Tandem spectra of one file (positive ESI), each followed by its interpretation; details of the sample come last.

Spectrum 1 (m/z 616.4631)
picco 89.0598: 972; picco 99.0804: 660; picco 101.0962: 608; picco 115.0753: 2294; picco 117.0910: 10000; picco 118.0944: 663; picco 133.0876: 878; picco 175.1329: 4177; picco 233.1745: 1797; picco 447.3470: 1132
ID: [M+NH4]+ of C30H62O11: PPG (10), CC(O)COC(C)COC(C)COC(C)COC(C)COC(C)COC(C)COC(C)COC(C)COC(C)CO, or an isomer much like it. Likely class: Organooxygen compounds. Elutes at 4.5 min.
Peak assignments: 89.0598 C4H9O2+; 99.0804 C6H11O+; 101.0962 C6H13O+; 115.0753 C6H11O2+; 117.0910 C6H13O2+; 175.1329 C9H19O3+; 233.1745 C12H25O4+
Candidates for C30H62O11 [M+NH4]+, with the chance of each: PPG (10), CC(O)COC(C)COC(C)COC(C)COC(C)COC(C)COC(C)COC(C)COC(C)COC(C)CO 0.47; CC(O)COC(C)COC(C)COC(C)COC(C)COCC(C)OCC(C)OCC(C)OCC(C)OCC(C)O 0.10; something else 0.43

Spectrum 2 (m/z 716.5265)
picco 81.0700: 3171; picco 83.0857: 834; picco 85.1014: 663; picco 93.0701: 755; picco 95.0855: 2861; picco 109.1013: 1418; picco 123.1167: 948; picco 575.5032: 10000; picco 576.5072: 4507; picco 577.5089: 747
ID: Fragments are those of a phosphatidylethanolamine. Mass fits PE 34:2, C39H74NO8P, as [M+H]+. Sum composition; the individual chains are not resolved. Elutes at 4.4 min.
Peak assignments: 81.0700 C6H9+; 83.0857 C6H11+; 85.1014 C6H13+; 93.0701 C7H9+; 95.0855 C7H11+; 109.1013 C8H13+; 123.1167 C9H15+; 575.5032 C37H67O4+ (loss of C2H8NO4P)

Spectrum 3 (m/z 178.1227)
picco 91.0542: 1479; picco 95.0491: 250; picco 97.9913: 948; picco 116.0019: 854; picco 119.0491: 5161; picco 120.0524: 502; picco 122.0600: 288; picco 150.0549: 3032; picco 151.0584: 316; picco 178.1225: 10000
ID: The ion is C11H16NO+. Elutes at 4.6 min.
Peak assignments: 91.0542 C7H7+ (loss of C4H9NO); 95.0491 C6H7O+ (loss of C5H9N); 119.0491 C8H7O+ (loss of C3H9N); 122.0600 C7H8NO+ (loss of C4H8); 178.1225 precursor

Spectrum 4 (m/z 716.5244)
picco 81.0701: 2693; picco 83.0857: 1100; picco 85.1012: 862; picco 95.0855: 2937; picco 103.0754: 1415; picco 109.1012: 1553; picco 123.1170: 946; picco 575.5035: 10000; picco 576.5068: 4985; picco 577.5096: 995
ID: Level 3: PE 34:2 | C39H74NO8P | [M+H]+. Elutes at 4.8 min.
Peak assignments: 81.0701 C6H9+; 83.0857 C6H11+; 85.1012 C6H13+; 95.0855 C7H11+; 103.0754 C5H11O2+; 109.1012 C8H13+; 123.1170 C9H15+; 575.5035 C37H67O4+ (loss of C2H8NO4P)

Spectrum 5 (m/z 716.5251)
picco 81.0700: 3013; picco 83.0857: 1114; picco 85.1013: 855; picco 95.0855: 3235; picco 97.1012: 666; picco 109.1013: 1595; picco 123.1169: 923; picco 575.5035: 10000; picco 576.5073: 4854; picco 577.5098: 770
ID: PE 34:2, C39H74NO8P, [M+H]+; phosphatidylethanolamine by its class-specific fragments. Elutes at 4.3 min.
Peak assignments: 81.0700 C6H9+; 83.0857 C6H11+; 85.1013 C6H13+; 95.0855 C7H11+; 97.1012 C7H13+; 109.1013 C8H13+; 123.1169 C9H15+; 575.5035 C37H67O4+ (loss of C2H8NO4P)

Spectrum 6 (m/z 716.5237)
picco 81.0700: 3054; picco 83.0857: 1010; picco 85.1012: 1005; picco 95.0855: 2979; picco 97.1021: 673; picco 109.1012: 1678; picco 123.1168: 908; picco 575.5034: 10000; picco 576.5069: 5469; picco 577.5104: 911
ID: phosphatidylethanolamine; PE 34:2; C39H74NO8P; [M+H]+. Elutes at 3.7 min.
Peak assignments: 81.0700 C6H9+; 83.0857 C6H11+; 85.1012 C6H13+; 95.0855 C7H11+; 97.1021 C7H13+; 109.1012 C8H13+; 123.1168 C9H15+; 575.5034 C37H67O4+ (loss of C2H8NO4P)

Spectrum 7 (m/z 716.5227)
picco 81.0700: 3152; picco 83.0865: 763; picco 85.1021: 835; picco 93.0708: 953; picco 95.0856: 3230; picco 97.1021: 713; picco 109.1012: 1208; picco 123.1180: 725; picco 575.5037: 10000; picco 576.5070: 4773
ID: Fragments are those of a phosphatidylethanolamine. Mass fits PE 34:2, C39H74NO8P, as [M+H]+. Elutes at 3.5 min.
Peak assignments: 81.0700 C6H9+; 83.0865 C6H11+; 85.1021 C6H13+; 93.0708 C7H9+; 95.0856 C7H11+; 97.1021 C7H13+; 109.1012 C8H13+; 575.5037 C37H67O4+ (loss of C2H8NO4P)

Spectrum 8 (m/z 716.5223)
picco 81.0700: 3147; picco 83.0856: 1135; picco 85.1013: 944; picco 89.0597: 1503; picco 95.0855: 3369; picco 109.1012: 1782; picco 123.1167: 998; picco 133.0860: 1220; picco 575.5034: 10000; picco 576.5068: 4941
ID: PE 34:2, C39H74NO8P, [M+H]+; phosphatidylethanolamine by its class-specific fragments. Elutes at 5.4 min.
Peak assignments: 81.0700 C6H9+; 83.0856 C6H11+; 85.1013 C6H13+; 95.0855 C7H11+; 109.1012 C8H13+; 123.1167 C9H15+; 575.5034 C37H67O4+ (loss of C2H8NO4P)

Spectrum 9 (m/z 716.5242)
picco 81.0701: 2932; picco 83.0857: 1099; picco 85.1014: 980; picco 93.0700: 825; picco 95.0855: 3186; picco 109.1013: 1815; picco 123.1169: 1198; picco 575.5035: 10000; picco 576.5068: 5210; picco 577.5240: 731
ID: Lipid: PE 34:2 (C39H74NO8P, [M+H]+). Elutes at 4.0 min.
Peak assignments: 81.0701 C6H9+; 83.0857 C6H11+; 85.1014 C6H13+; 93.0700 C7H9+; 95.0855 C7H11+; 109.1013 C8H13+; 123.1169 C9H15+; 575.5035 C37H67O4+ (loss of C2H8NO4P)

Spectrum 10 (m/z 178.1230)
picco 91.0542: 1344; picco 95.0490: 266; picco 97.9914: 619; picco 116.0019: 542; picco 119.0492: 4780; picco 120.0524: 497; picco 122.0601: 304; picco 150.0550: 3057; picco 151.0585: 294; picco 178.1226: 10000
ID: The ion is C11H16NO+. Elutes at 3.2 min.
Peak assignments: 91.0542 C7H7+ (loss of C4H9NO); 95.0490 C6H7O+ (loss of C5H9N); 119.0492 C8H7O+ (loss of C3H9N); 122.0601 C7H8NO+ (loss of C4H8); 178.1226 precursor

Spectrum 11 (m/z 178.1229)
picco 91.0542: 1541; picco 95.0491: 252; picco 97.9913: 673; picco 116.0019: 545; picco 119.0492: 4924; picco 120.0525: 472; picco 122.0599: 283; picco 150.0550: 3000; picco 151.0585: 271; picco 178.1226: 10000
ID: The ion is C11H16NO+. Elutes at 3.2 min.
Peak assignments: 91.0542 C7H7+ (loss of C4H9NO); 95.0491 C6H7O+ (loss of C5H9N); 119.0492 C8H7O+ (loss of C3H9N); 122.0599 C7H8NO+ (loss of C4H8); 178.1226 precursor

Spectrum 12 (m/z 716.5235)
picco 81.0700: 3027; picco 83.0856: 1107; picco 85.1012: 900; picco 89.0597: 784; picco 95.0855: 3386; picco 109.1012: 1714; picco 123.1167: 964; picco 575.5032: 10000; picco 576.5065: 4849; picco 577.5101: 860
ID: Level 3: PE 34:2 | C39H74NO8P | [M+H]+. Elutes at 5.3 min.
Peak assignments: 81.0700 C6H9+; 83.0856 C6H11+; 85.1012 C6H13+; 95.0855 C7H11+; 109.1012 C8H13+; 123.1167 C9H15+; 575.5032 C37H67O4+ (loss of C2H8NO4P)

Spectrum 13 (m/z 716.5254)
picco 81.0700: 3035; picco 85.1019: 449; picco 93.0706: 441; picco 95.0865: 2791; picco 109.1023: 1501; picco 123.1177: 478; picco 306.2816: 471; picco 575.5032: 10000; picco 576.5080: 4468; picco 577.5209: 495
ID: [M+H]+ of PE 34:2, C39H74NO8P (rule-based lipid annotation). Sum composition; the individual chains are not resolved. Elutes at 3.4 min.
Peak assignments: 81.0700 C6H9+; 85.1019 C6H13+; 93.0706 C7H9+; 95.0865 C7H11+; 123.1177 C9H15+; 575.5032 C37H67O4+ (loss of C2H8NO4P); 577.5209 C37H69O4+ (loss of C2H6NO4P)

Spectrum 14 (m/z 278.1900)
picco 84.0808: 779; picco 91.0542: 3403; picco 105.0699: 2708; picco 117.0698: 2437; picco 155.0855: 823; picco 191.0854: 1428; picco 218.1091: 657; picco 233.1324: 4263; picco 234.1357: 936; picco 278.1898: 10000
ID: Neutral formula C20H23N ([M+H]+); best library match Amitriptyline, SMILES c1ccc2c(c1)CCc1ccccc1C2=CCCN(C)C. A positional isomer or stereoisomer could give the same spectrum. (Dibenzocycloheptenes). Elutes at 3.8 min.
Peak assignments: 84.0808 C5H10N+ (loss of C15H14); 91.0542 C7H7+ benzyl/tropylium; 105.0699 C8H9+ (loss of C12H15N); 117.0698 C9H9+ (loss of C11H15N); 155.0855 C12H11+ (loss of C8H13N); 191.0854 C15H11+ (loss of C5H13N); 218.1091 C17H14+•; 233.1324 C18H17+ (loss of C2H7N); 278.1898 precursor

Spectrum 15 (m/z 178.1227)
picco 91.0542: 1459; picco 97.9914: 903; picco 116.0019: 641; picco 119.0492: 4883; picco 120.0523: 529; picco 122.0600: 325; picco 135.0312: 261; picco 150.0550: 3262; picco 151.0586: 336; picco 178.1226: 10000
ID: The ion is C11H16NO+. Elutes at 3.8 min.
Peak assignments: 91.0542 C7H7+ (loss of C4H9NO); 119.0492 C8H7O+ (loss of C3H9N); 122.0600 C7H8NO+ (loss of C4H8); 178.1226 precursor

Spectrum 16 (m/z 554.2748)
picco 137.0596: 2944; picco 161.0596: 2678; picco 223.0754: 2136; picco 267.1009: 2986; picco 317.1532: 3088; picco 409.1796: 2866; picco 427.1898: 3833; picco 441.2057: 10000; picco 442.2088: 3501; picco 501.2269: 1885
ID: Ion C31H40NO8+, likely [M+NH4]+ of C31H36O8; structure open. Elutes at 4.6 min.
Peak assignments: 137.0596 C8H9O2+; 161.0596 C10H9O2+; 223.0754 C15H11O2+; 267.1009 C17H15O3+; 317.1532 C22H21O2+; 409.1796 C28H25O3+ (loss of C3H15NO5); 427.1898 C28H27O4+ (loss of C3H13NO4); 441.2057 C29H29O4+ (loss of C2H11NO4); 501.2269 C31H33O6+ (loss of 2 H2O + NH3)

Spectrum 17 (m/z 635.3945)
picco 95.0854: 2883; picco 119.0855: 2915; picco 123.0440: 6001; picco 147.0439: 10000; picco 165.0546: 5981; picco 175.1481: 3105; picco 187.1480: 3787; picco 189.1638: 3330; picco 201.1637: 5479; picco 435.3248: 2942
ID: Ion C39H55O7+, likely [M+H]+ of C39H54O7; structure open. Elutes at 5.0 min.
Peak assignments: 95.0854 C7H11+; 119.0855 C9H11+; 123.0440 C7H7O2+; 147.0439 C9H7O2+; 165.0546 C9H9O3+; 175.1481 C13H19+; 187.1480 C14H19+; 189.1638 C14H21+; 201.1637 C15H21+; 435.3248 C30H43O2+

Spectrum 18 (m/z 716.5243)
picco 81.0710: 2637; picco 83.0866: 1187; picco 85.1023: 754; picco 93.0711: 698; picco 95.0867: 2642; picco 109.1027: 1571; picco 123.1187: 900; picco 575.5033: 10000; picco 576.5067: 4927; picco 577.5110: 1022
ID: Lipid: PE 34:2 (C39H74NO8P, [M+H]+). Elutes at 4.7 min.
Peak assignments: 575.5033 C37H67O4+ (loss of C2H8NO4P)

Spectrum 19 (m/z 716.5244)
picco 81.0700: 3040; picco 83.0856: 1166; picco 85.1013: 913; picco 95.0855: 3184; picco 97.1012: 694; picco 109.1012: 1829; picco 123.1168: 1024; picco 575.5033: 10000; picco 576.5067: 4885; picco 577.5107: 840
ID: Level 3: PE 34:2 | C39H74NO8P | [M+H]+. Elutes at 5.1 min.
Peak assignments: 81.0700 C6H9+; 83.0856 C6H11+; 85.1013 C6H13+; 95.0855 C7H11+; 97.1012 C7H13+; 109.1012 C8H13+; 123.1168 C9H15+; 575.5033 C37H67O4+ (loss of C2H8NO4P)

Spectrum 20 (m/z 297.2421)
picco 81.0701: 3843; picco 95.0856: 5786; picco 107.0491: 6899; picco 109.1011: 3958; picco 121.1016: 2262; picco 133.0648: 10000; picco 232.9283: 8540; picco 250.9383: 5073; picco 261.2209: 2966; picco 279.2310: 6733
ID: The ion is C18H33O3+. Elutes at 4.7 min.
Peak assignments: 81.0701 C6H9+; 95.0856 C7H11+; 107.0491 C7H7O+ (loss of C11H26O2); 109.1011 C8H13+ (loss of C10H20O3); 121.1016 C9H13+ (loss of C9H20O3); 133.0648 C9H9O+ (loss of C9H24O2); 261.2209 C18H29O+ (loss of 2 H2O); 279.2310 C18H31O2+ (loss of H2O)

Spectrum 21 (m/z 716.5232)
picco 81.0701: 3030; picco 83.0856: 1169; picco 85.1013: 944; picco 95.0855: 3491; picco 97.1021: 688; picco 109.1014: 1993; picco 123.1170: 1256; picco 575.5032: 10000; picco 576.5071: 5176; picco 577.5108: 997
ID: Level 3: PE 34:2 | C39H74NO8P | [M+H]+. Elutes at 3.9 min.
Peak assignments: 81.0701 C6H9+; 83.0856 C6H11+; 85.1013 C6H13+; 95.0855 C7H11+; 97.1021 C7H13+; 109.1014 C8H13+; 123.1170 C9H15+; 575.5032 C37H67O4+ (loss of C2H8NO4P)

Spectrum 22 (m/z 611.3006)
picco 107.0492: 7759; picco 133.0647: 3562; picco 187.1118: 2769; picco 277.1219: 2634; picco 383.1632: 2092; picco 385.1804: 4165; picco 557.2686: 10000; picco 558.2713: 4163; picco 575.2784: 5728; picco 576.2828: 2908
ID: The ion is C38H43O7+. This ion alone may not settle the call. Elutes at 4.6 min.
Peak assignments: 107.0492 C7H7O+; 133.0647 C9H9O+; 187.1118 C13H15O+; 277.1219 C19H17O2+; 383.1632 C26H23O3+; 385.1804 C26H25O3+; 557.2686 C38H37O4+ (loss of 3 H2O); 575.2784 C38H39O5+ (loss of 2 H2O)

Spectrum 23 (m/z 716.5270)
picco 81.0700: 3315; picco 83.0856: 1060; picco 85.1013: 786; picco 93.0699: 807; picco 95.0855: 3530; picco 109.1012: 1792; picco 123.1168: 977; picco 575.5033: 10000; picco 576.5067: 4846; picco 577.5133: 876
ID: The ion is C39H75NO8P+. Likely class: Glycerophospholipids. Elutes at 5.0 min.
Peak assignments: 81.0700 C6H9+; 83.0856 C6H11+; 85.1013 C6H13+; 93.0699 C7H9+; 95.0855 C7H11+; 109.1012 C8H13+; 123.1168 C9H15+; 575.5033 C37H67O4+ (loss of C2H8NO4P)

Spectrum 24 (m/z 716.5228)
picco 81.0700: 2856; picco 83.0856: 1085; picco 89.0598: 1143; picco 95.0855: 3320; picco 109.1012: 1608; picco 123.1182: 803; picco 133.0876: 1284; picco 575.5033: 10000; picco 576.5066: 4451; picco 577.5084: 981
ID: Level 3: PE 34:2 | C39H74NO8P | [M+H]+. Elutes at 4.1 min.
Peak assignments: 81.0700 C6H9+; 83.0856 C6H11+; 95.0855 C7H11+; 109.1012 C8H13+; 575.5033 C37H67O4+ (loss of C2H8NO4P)

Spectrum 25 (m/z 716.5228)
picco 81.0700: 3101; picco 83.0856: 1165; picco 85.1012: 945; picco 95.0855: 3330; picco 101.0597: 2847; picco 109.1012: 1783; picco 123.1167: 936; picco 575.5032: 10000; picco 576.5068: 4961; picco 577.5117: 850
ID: PE 34:2, C39H74NO8P, [M+H]+; phosphatidylethanolamine by its class-specific fragments. Only the total of carbons and double bonds is known. Elutes at 5.2 min.
Peak assignments: 81.0700 C6H9+; 83.0856 C6H11+; 85.1012 C6H13+; 95.0855 C7H11+; 101.0597 C5H9O2+; 109.1012 C8H13+; 123.1167 C9H15+; 575.5032 C37H67O4+ (loss of C2H8NO4P)

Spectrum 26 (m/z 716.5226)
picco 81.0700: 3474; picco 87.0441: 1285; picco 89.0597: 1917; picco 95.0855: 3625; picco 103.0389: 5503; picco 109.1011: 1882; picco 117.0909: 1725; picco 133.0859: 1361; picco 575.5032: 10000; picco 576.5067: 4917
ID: PE 34:2, C39H74NO8P, [M+H]+; phosphatidylethanolamine by its class-specific fragments. Only the total of carbons and double bonds is known. Elutes at 5.5 min.
Peak assignments: 81.0700 C6H9+; 87.0441 C4H7O2+; 95.0855 C7H11+; 103.0389 C4H7O3+; 109.1011 C8H13+; 117.0909 C6H13O2+; 575.5032 C37H67O4+ (loss of C2H8NO4P)

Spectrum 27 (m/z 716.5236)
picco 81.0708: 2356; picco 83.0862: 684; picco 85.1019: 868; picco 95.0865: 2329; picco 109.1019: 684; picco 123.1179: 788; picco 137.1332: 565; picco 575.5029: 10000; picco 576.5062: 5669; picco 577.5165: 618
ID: Level 3: PE 34:2 | C39H74NO8P | [M+H]+. Elutes at 3.3 min.
Peak assignments: 81.0708 C6H9+; 83.0862 C6H11+; 85.1019 C6H13+; 95.0865 C7H11+; 109.1019 C8H13+; 137.1332 C10H17+; 575.5029 C37H67O4+ (loss of C2H8NO4P)

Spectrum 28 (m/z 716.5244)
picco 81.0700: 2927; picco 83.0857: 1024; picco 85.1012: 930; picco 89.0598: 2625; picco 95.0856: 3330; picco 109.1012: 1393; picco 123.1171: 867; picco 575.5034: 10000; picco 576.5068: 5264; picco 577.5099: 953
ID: PE 34:2, C39H74NO8P, [M+H]+; phosphatidylethanolamine by its class-specific fragments. Elutes at 4.2 min.
Peak assignments: 81.0700 C6H9+; 83.0857 C6H11+; 85.1012 C6H13+; 95.0856 C7H11+; 109.1012 C8H13+; 123.1171 C9H15+; 575.5034 C37H67O4+ (loss of C2H8NO4P)

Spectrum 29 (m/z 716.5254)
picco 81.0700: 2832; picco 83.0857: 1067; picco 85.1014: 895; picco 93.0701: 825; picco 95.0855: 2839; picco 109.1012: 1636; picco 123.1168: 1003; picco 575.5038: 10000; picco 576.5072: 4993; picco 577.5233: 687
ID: phosphatidylethanolamine; PE 34:2; C39H74NO8P; [M+H]+. Elutes at 3.6 min.
Peak assignments: 81.0700 C6H9+; 83.0857 C6H11+; 85.1014 C6H13+; 93.0701 C7H9+; 95.0855 C7H11+; 109.1012 C8H13+; 123.1168 C9H15+; 575.5038 C37H67O4+ (loss of C2H8NO4P)

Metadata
Organism: Zea mays with Bacillus subtilis
Instrument: Q-Exactive
Preparation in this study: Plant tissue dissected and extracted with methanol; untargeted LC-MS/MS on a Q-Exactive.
Material: corn plant tissue
Extract: methanol
Treatment: Bacillus subtilis inoculation
Dataset: Corn-Bacillus Interaction V
